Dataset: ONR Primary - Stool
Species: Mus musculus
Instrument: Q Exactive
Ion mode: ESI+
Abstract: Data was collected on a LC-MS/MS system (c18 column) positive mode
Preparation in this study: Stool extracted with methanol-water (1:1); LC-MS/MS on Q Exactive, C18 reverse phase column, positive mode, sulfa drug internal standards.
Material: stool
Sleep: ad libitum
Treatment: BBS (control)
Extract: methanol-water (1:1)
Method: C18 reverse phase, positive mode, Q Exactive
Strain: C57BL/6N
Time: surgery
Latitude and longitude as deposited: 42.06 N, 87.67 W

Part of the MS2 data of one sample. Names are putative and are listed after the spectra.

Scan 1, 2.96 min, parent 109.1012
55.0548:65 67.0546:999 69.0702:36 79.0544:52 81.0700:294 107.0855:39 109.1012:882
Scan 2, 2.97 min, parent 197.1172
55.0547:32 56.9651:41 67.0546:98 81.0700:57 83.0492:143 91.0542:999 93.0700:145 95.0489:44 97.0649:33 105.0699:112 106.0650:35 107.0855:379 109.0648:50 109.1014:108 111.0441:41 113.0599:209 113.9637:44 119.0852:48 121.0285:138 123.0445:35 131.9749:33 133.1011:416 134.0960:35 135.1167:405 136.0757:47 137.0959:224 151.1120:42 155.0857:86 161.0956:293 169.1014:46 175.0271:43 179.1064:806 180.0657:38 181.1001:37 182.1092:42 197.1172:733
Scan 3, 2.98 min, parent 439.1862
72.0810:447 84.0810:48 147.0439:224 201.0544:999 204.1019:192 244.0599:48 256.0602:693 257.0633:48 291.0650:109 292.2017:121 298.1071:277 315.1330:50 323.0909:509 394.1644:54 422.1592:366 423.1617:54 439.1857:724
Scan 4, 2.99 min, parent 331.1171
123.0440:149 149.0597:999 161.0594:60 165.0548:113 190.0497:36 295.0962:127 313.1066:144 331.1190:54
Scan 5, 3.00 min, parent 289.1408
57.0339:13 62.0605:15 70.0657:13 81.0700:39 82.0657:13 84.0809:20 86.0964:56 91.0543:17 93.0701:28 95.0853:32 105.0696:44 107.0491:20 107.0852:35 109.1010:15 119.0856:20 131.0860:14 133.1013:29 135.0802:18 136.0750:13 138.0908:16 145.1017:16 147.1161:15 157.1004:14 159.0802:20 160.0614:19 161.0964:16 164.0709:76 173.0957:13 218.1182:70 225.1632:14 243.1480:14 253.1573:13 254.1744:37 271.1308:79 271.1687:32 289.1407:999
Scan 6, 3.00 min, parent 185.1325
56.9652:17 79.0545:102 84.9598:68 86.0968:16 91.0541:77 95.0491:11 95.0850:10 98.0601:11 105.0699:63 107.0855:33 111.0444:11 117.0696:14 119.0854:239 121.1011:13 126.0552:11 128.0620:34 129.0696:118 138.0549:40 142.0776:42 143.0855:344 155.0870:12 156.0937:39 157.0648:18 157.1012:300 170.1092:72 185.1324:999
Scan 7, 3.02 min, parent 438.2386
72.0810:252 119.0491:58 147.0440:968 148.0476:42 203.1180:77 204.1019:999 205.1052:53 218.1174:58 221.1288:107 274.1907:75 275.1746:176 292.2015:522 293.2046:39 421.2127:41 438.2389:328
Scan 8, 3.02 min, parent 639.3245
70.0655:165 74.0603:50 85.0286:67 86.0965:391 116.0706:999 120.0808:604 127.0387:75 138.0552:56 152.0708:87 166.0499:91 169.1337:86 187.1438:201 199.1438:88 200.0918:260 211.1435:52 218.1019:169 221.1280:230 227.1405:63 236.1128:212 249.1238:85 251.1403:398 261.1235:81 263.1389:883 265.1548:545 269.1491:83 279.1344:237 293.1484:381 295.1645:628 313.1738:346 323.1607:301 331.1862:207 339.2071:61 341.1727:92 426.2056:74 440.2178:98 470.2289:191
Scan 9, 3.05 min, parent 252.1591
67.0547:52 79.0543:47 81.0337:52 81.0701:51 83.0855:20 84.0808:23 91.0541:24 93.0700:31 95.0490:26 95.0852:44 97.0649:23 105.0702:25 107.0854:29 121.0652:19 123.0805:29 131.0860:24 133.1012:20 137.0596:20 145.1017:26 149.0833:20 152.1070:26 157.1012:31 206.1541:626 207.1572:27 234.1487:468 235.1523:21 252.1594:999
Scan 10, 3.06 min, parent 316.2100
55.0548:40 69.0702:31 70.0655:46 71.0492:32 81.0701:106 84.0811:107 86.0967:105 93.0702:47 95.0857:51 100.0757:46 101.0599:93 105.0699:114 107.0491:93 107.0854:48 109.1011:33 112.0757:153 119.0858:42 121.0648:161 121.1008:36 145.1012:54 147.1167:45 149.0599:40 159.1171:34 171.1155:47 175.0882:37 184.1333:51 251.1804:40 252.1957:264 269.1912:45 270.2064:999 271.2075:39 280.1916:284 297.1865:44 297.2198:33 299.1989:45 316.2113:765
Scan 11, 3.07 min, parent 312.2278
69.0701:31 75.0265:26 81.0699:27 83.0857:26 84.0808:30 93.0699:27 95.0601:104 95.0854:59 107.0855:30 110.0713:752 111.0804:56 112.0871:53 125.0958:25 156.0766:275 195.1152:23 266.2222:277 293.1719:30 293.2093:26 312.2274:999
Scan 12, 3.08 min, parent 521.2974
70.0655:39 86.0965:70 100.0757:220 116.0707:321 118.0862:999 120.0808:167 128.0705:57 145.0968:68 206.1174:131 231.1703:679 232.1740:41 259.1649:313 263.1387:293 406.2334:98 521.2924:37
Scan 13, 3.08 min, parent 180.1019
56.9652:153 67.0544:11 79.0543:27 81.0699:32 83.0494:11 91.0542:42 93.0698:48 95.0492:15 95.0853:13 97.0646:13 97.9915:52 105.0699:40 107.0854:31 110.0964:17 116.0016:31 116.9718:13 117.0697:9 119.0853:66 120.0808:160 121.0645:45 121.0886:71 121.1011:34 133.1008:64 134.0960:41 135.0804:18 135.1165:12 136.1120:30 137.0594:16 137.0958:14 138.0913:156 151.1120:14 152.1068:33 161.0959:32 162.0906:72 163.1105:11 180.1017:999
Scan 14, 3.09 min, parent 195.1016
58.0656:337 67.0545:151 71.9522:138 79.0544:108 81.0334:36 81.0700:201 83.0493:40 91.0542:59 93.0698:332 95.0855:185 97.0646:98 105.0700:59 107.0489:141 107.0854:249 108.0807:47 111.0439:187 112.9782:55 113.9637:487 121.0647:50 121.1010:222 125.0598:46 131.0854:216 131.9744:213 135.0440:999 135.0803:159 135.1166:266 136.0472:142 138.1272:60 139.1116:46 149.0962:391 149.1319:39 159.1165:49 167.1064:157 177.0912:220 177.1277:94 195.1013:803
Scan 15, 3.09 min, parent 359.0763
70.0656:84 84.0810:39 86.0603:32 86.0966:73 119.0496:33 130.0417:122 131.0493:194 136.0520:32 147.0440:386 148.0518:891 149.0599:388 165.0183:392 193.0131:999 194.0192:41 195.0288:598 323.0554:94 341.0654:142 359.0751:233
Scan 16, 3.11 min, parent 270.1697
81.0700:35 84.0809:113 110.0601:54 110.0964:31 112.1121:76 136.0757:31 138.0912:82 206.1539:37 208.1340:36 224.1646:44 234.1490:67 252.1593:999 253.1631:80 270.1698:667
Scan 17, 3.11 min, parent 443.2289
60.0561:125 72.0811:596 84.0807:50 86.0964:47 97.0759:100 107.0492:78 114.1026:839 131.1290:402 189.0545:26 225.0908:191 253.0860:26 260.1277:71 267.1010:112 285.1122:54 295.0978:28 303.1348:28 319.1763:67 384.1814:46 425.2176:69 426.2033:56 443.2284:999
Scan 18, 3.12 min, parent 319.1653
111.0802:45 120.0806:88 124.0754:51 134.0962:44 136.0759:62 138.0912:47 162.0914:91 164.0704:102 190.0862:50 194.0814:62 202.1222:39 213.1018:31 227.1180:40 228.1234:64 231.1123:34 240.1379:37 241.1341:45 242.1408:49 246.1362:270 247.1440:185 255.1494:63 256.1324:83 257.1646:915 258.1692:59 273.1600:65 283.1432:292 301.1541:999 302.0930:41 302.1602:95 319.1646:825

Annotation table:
1 (109.1012): Composition C8H13+; not identified further.
Peaks: 109.1012 = C8H13+ precursor; 81.0700 = C6H9+ (loss of C2H4); 79.0544 = C6H7+ (loss of C2H6); 67.0546 = C5H7+ (loss of C3H6); 55.0548 = C4H7+ (loss of C4H6)
2 (197.1172): C11H16O3, [M+H]+: Loliolide or an isomer (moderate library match). CC1(C)CC(O)CC2(C)OC(=O)C=C12. Class: Organoheterocyclic compounds > Benzofurans.
Peaks: 197.1172 = C11H17O3+ precursor; 179.1064 = C11H15O2+ (loss of H2O); 161.0956 = C11H13O+ (loss of 2 H2O); 151.1120 = C10H15O+ (loss of CH2O2); 137.0959 = C9H13O+ (loss of C2H4O2); 135.1167 = C10H15+ (loss of CH2O3); 133.1011 = C10H13+ (loss of CH2O2 + H2O); 123.0445 = C7H7O2+ (loss of C4H10O); 119.0852 = C9H11+ (loss of C2H6O3); 113.0599 = C6H9O2+ (loss of C5H8O); 109.1014 = C8H13+ (loss of C3H4O3); 109.0648 = C7H9O+ (loss of C4H8O2); 107.0855 = C8H11+ (loss of C3H6O3); 105.0699 = C8H9+ (loss of C3H8O3); 95.0489 = C6H7O+; 93.0700 = C7H9+; 91.0542 = C7H7+; 83.0492 = C5H7O+; 81.0700 = C6H9+
3 (439.1862): Best ion formula, uncertain: C24H27N2O6+.
Peaks: 439.1857 = C24H27N2O6+ precursor; 422.1592 = C24H24NO6+ (loss of NH3); 394.1644 = C23H24NO5+ (loss of CH3NO); 323.0909 = C19H15O5+; 315.1330 = C17H19N2O4+; 298.1071 = C17H16NO4+; 291.0650 = C18H11O4+; 256.0602 = C14H10NO4+; 244.0599 = C13H10NO4+; 204.1019 = C12H14NO2+; 201.0544 = C12H9O3+; 147.0439 = C9H7O2+; 84.0810 = C5H10N+; 72.0810 = C4H10N+
4 (331.1171): Likely formula C18H18O6 ([M+H]+, ion C18H19O6+). Class: Furanoid lignans.
Peaks: 331.1190 = C18H19O6+ precursor; 313.1066 = C18H17O5+ (loss of H2O); 295.0962 = C18H15O4+ (loss of 2 H2O); 165.0548 = C9H9O3+; 161.0594 = C10H9O2+; 149.0597 = C9H9O2+; 123.0440 = C7H7O2+
Chance of each structure for C18H18O6 [M+H]+: 3,4-bis[(3,4-dihydroxyphenyl)methyl]oxolan-2-one, O=C1OCC(Cc2ccc(O)c(O)c2)C1Cc1ccc(O)c(O)c1, p=0.13; O=C1OCC(Cc2cc(O)cc(O)c2)C1Cc1cc(O)cc(O)c1 (in silico), p=0.06; not listed, p=0.81
5 (289.1408): Formula only (level 4): C13H16N6O2, [M+H]+.
Peaks: 289.1407 = C13H17N6O2+ precursor; 271.1308 = C13H15N6O+ (loss of H2O); 164.0709 = C9H10NO2+; 160.0614 = C7H6N5+; 138.0908 = C8H12NO+; 136.0750 = C8H10NO+; 135.0802 = C9H11O+; 119.0856 = C9H11+; 109.1010 = C8H13+; 107.0852 = C8H11+; 107.0491 = C7H7O+; 105.0696 = C8H9+; 95.0853 = C7H11+; 93.0701 = C7H9+; 91.0543 = C7H7+; 86.0964 = C5H12N+; 84.0809 = C5H10N+; 82.0657 = C5H8N+; 81.0700 = C6H9+; 70.0657 = C4H8N+; 62.0605 = C2H8NO+; 57.0339 = C3H5O+
6 (185.1325): Composition C14H17+; not identified further.
Peaks: 185.1324 = C14H17+ precursor; 170.1092 = C13H14+•; 157.1012 = C12H13+ (loss of C2H4); 156.0937 = C12H12+•; 143.0855 = C11H11+ (loss of C3H6); 142.0776 = C11H10+•; 129.0696 = C10H9+ (loss of C4H8); 119.0854 = C9H11+ (loss of C5H6); 117.0696 = C9H9+ (loss of C5H8); 107.0855 = C8H11+ (loss of C6H6); 105.0699 = C8H9+ (loss of C6H8); 91.0541 = C7H7+ (loss of C7H10); 79.0545 = C6H7+
7 (438.2386): [M+H]+, C25H31N3O4, c1cc(C=CC(=O)NCCCCNCCCNC(=O)C=Cc2ccc(O)cc2)ccc1O, Dicoumaroyl Spermidine [level 2]. Compound class: Benzenoids / Benzene and substituted derivatives.
Peaks: 438.2389 = C25H32N3O4+ precursor; 421.2127 = C25H29N2O4+ (loss of NH3); 292.2015 = C16H26N3O2+; 275.1746 = C16H23N2O2+; 274.1907 = C16H24N3O+; 221.1288 = C12H17N2O2+ from *NCCCNC(=O)C=Cc1ccc(O)cc1; 204.1019 = C12H14NO2+ from *CCCNC(=O)C=Cc1ccc(O)cc1; 203.1180 = C12H15N2O+; 147.0440 = C9H7O2+ coumaroyl acylium; 119.0491 = C8H7O+ from *C=Cc1ccc(O)cc1; 72.0810 = C4H10N+
8 (639.3245): Likely formula C30H46N4O11 ([M+H]+, ion C30H47N4O11+). Class: Carboxylic acids and derivatives.
Peaks: 470.2289 = C27H34O7+•; 339.2071 = C21H27N2O2+; 331.1862 = C15H27N2O6+; 323.1607 = C16H23N2O5+; 295.1645 = C15H23N2O4+; 293.1484 = C15H21N2O4+; 279.1344 = C14H19N2O4+; 269.1491 = C13H21N2O4+; 265.1548 = C14H21N2O3+; 263.1389 = C14H19N2O3+; 261.1235 = C14H17N2O3+; 249.1238 = C13H17N2O3+; 236.1128 = C9H18NO6+; 221.1280 = C12H17N2O2+; 218.1019 = C9H16NO5+; 211.1435 = C11H19N2O2+; 200.0918 = C9H14NO4+; 199.1438 = C10H19N2O2+; 187.1438 = C9H19N2O2+; 169.1337 = C9H17N2O+; 166.0499 = C8H8NO3+; 152.0708 = C8H10NO2+; 138.0552 = C7H8NO2+; 127.0387 = C6H7O3+; 120.0808 = C8H10N+; 116.0706 = C5H10NO2+; 86.0965 = C5H12N+; 85.0286 = C4H5O2+; 74.0603 = C3H8NO+; 70.0655 = C4H8N+
Chance of each structure for C30H46N4O11 [M+H]+: CC(C)CC(NC(=O)C(NCC(=O)C(O)C(O)C(O)CO)C(C)O)C(=O)NC(Cc1ccccc1)C(=O)N1CCCC1C(=O)O (in silico), p=0.18; not listed, p=0.82
9 (252.1591): Composition C14H22NO3+; not identified further.
Peaks: 252.1594 = C14H22NO3+ precursor; 234.1487 = C14H20NO2+ (loss of H2O); 206.1541 = C13H20NO+ (loss of CH2O2); 157.1012 = C12H13+ (loss of C2H9NO3); 152.1070 = C9H14NO+; 145.1017 = C11H13+; 123.0805 = C8H11O+; 107.0854 = C8H11+; 95.0852 = C7H11+; 95.0490 = C6H7O+; 93.0700 = C7H9+; 81.0701 = C6H9+; 81.0337 = C5H5O+; 79.0543 = C6H7+; 67.0547 = C5H7+
10 (316.2100): Likely formula C16H29NO5 ([M+H]+, ion C16H30NO5+).
Peaks: 316.2113 = C16H30NO5+ precursor; 280.1916 = C16H26NO3+ (loss of 2 H2O); 270.2064 = C15H28NO3+ (loss of CH2O2); 252.1957 = C15H26NO2+ (loss of CH2O2 + H2O); 184.1333 = C10H18NO2+; 147.1167 = C11H15+; 145.1012 = C11H13+; 121.0648 = C8H9O+; 119.0858 = C9H11+; 112.0757 = C6H10NO+; 107.0854 = C8H11+; 107.0491 = C7H7O+; 105.0699 = C8H9+; 101.0599 = C5H9O2+; 100.0757 = C5H10NO+; 95.0857 = C7H11+; 93.0702 = C7H9+; 86.0967 = C5H12N+; 84.0811 = C5H10N+; 81.0701 = C6H9+; 70.0655 = C4H8N+; 55.0548 = C4H7+
11 (312.2278): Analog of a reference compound (CCCCCCCCCCC(=O)NC(Cc1c[nH]cn1)C(=O)O); mass difference -12.0000, -C. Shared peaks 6, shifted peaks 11. That gives C16H29N3O3 ([M+H]+). Treat the relationship as a lead only.
Peaks: 312.2274 = C16H30N3O3+ precursor; 266.2222 = C15H28N3O+ (loss of CH2O2); 156.0766 = C6H10N3O2+; 110.0713 = C5H8N3+; 107.0855 = C8H11+; 95.0854 = C7H11+; 95.0601 = C5H7N2+; 93.0699 = C7H9+; 84.0808 = C5H10N+; 83.0857 = C6H11+; 81.0699 = C6H9+; 69.0701 = C5H9+
12 (521.2974): Likely formula C26H40N4O7 ([M+H]+, ion C26H41N4O7+). Class: Carboxylic acids and derivatives.
Peaks: 521.2924 = C26H41N4O7+ precursor; 406.2334 = C21H32N3O5+; 263.1387 = C14H19N2O3+; 259.1649 = C12H23N2O4+; 231.1703 = C11H23N2O3+; 206.1174 = C12H16NO2+; 145.0968 = C6H13N2O2+; 128.0705 = C6H10NO2+; 120.0808 = C8H10N+; 118.0862 = C5H12NO2+; 116.0707 = C5H10NO2+; 100.0757 = C5H10NO+; 86.0965 = C5H12N+
13 (180.1019): Composition C10H14NO2+; not identified further. May be an in-source fragment.
Peaks: 180.1017 = C10H14NO2+ precursor; 162.0906 = C10H12NO+ (loss of H2O); 152.1068 = C9H14NO+ (loss of CO); 138.0913 = C8H12NO+ (loss of C2H2O); 137.0958 = C9H13O+ (loss of HNCO); 137.0594 = C8H9O2+ (loss of C2H5N); 136.1120 = C9H14N+ (loss of CO2); 135.0804 = C9H11O+ (loss of CH3NO); 134.0960 = C9H12N+ (loss of CH2O2); 121.1011 = C9H13+ (loss of CHNO2); 121.0886 = C8H11N+•; 121.0645 = C8H9O+ (loss of C2H5NO); 120.0808 = C8H10N+ (loss of C2H4O2); 119.0853 = C9H11+ (loss of CH3NO2); 117.0697 = C9H9+ (loss of CH5NO2); 110.0964 = C7H12N+ (loss of C3H2O2); 107.0854 = C8H11+ (loss of C2H3NO2); 105.0699 = C8H9+ (loss of C2H5NO2); 97.0646 = C6H9O+ (loss of C4H5NO); 95.0853 = C7H11+ (loss of C3H3NO2); 95.0492 = C6H7O+ (loss of C4H7NO); 93.0698 = C7H9+ (loss of C3H5NO2); 91.0542 = C7H7+ (loss of C3H7NO2); 83.0494 = C5H7O+ (loss of C5H7NO); 81.0699 = C6H9+ (loss of C4H5NO2); 79.0543 = C6H7+; 67.0544 = C5H7+
14 (195.1016): Composition C11H15O3+; not identified further.
Peaks: 195.1013 = C11H15O3+ precursor; 177.0912 = C11H13O2+ (loss of H2O); 167.1064 = C10H15O2+ (loss of CO); 149.0962 = C10H13O+ (loss of CH2O2); 139.1116 = C9H15O+ (loss of C2O2); 135.0803 = C9H11O+ (loss of C2H4O2); 135.0440 = C8H7O2+ (loss of C3H8O); 131.0854 = C10H11+ (loss of CH2O2 + H2O); 125.0598 = C7H9O2+ (loss of C4H6O); 121.1010 = C9H13+ (loss of C2H2O3); 121.0647 = C8H9O+ (loss of C3H6O2); 111.0439 = C6H7O2+ (loss of C5H8O); 107.0854 = C8H11+ (loss of C3H4O3); 107.0489 = C7H7O+ (loss of C4H8O2); 105.0700 = C8H9+ (loss of C3H6O3); 97.0646 = C6H9O+ (loss of C5H6O2); 95.0855 = C7H11+; 93.0698 = C7H9+; 91.0542 = C7H7+; 83.0493 = C5H7O+; 81.0700 = C6H9+; 79.0544 = C6H7+; 67.0545 = C5H7+
15 (359.0763): Likely formula C18H14O8 ([M+H]+, ion C18H15O8+). Class: Coumarinolignans.
Peaks: 359.0751 = C18H15O8+ precursor; 341.0654 = C18H13O7+ (loss of H2O); 323.0554 = C18H11O6+ (loss of 2 H2O); 195.0288 = C9H7O5+; 193.0131 = C9H5O5+; 165.0183 = C8H5O4+; 149.0599 = C9H9O2+; 148.0518 = C9H8O2+•; 147.0440 = C9H7O2+; 131.0493 = C9H7O+; 130.0417 = C9H6O+•
Chance of each structure for C18H14O8 [M+H]+: O=c1ccc2cc3c(c(O)c2o1)OC(CO)C(c1ccc(O)c(O)c1)O3 (in silico), p=0.06; O=c1ccc2cc(O)c3c(c2o1)OC(CO)C(c1ccc(O)c(O)c1)O3 (in silico), p=0.06; not listed, p=0.88
16 (270.1697): Composition C14H24NO4+; not identified further.
Peaks: 270.1698 = C14H24NO4+ precursor; 252.1593 = C14H22NO3+ (loss of H2O); 234.1490 = C14H20NO2+ (loss of 2 H2O); 224.1646 = C13H22NO2+ (loss of CH2O2); 138.0912 = C8H12NO+; 112.1121 = C7H14N+; 110.0601 = C6H8NO+; 84.0809 = C5H10N+
Chance of each structure for C14H23NO4 [M+H]+: O=C(O)CCCCCCCC(=O)C=CC=NCCO, p=0.14; CCCCCCCC(O)=C1C(=O)C(CCO)N=C1O (in silico), p=0.03; not listed, p=0.83
17 (443.2289): Likely formula C23H30N4O5 ([M+H]+, ion C23H31N4O5+).
Peaks: 443.2284 = C23H31N4O5+ precursor; 426.2033 = C23H28N3O5+ (loss of NH3); 425.2176 = C23H29N4O4+ (loss of H2O); 384.1814 = C22H26NO5+ (loss of CH5N3); 319.1763 = C16H23N4O3+; 285.1122 = C17H17O4+; 267.1010 = C17H15O3+; 260.1277 = C15H18NO3+; 225.0908 = C15H13O2+; 131.1290 = C5H15N4+; 114.1026 = C5H12N3+; 107.0492 = C7H7O+; 97.0759 = C5H9N2+; 86.0964 = C5H12N+; 84.0807 = C5H10N+; 72.0811 = C4H10N+
18 (319.1653): Likely formula C17H22N2O4 ([M+H]+, ion C17H23N2O4+).
Peaks: 319.1646 = C17H23N2O4+ precursor; 301.1541 = C17H21N2O3+ (loss of H2O); 283.1432 = C17H19N2O2+ (loss of 2 H2O); 273.1600 = C16H21N2O2+ (loss of CH2O2); 257.1646 = C16H21N2O+ (loss of CH2O3); 256.1324 = C16H18NO2+ (loss of CH5NO2); 255.1494 = C16H19N2O+ (loss of CH2O2 + H2O); 247.1440 = C14H19N2O2+ (loss of C3H4O2); 246.1362 = C14H18N2O2+•; 241.1341 = C15H17N2O+ (loss of C2H6O3); 228.1234 = C11H18NO4+ (loss of C6H5N); 227.1180 = C14H15N2O+ (loss of C3H8O3); 194.0814 = C10H12NO3+; 190.0862 = C11H12NO2+; 164.0704 = C9H10NO2+; 162.0914 = C10H12NO+; 138.0912 = C8H12NO+; 136.0759 = C8H10NO+; 134.0962 = C9H12N+; 124.0754 = C7H10NO+; 120.0806 = C8H10N+; 111.0802 = C7H11O+
